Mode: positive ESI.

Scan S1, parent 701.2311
{90.055, 12} "C3H8NO2+";{114.038, 5} "C5H8NS+";{160.043, 96} "C6H10NO2S+";{176.071, 6} "C10H10NO2+";{200.038, 5} "C8H10NO3S+"
{208.097, 12} "C11H14NO3+";{217.064, 34};{220.043, 12} "C11H10NO2S+";{232.064, 6} "C9H14NO4S+";{234.059, 6} "C12H12NO2S+"
{317.096, 3};{335.107, 26} "C16H19N2O4S+";{367.132, 100} "C17H23N2O5S+"
Result: Level 4: C23H45N2O20S+. Retention 405 s.

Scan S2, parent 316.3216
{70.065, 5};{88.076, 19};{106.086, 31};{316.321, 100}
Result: Composition C19H42NO2+; not identified further. Confidence 1.00. Retention 648 s.

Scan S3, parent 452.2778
{83.086, 6} "C6H11+";{95.086, 7} "C7H11+";{104.107, 8};{124.999, 4};{216.062, 7} "C5H15NO6P+"
{311.259, 100} "C19H35O3+";{434.267, 20} "C21H41NO6P+";{452.277, 45} "C21H43NO7P+ precursor"
Result: [M+H]+ of LPE 16:1, C21H42NO7P (rule-based lipid annotation). Retention 648 s.

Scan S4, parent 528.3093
{79.054, 15} "C6H7+";{93.070, 22} "C7H9+";{119.086, 15} "C9H11+";{131.085, 13} "C10H11+";{155.011, 4} "C3H8O5P+"
{216.064, 10} "C5H15NO6P+";{387.290, 65} "C25H39O3+";{510.299, 23} "C27H45NO6P+";{528.309, 100} "C27H47NO7P+ precursor"
Result: Level 3: LPE 22:5 | C27H46NO7P | [M+H]+. Retention 696 s.

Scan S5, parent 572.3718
{86.097, 13} "C5H12N+";{104.107, 49} "C5H14NO+";{125.000, 12} "C2H6O4P+";{184.073, 100};{572.370, 54} "C30H55NO7P+ precursor"
Result: Lipid LPC 22:4 (C30H54NO7P, [M+H]+); chains and positions are not fixed. Confidence 0.96. Retention 738 s.

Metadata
Listed for the study as a whole: Burkholderia thailandensis E264, Murine Macrophage RAW264.7, Murine Airway Epithelial LA-4
Acquired on: impact II
Preparation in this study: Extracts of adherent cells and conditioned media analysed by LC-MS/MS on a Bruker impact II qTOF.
Dose: MOI 200
Treatment: exposed to B. thailandensis
Title: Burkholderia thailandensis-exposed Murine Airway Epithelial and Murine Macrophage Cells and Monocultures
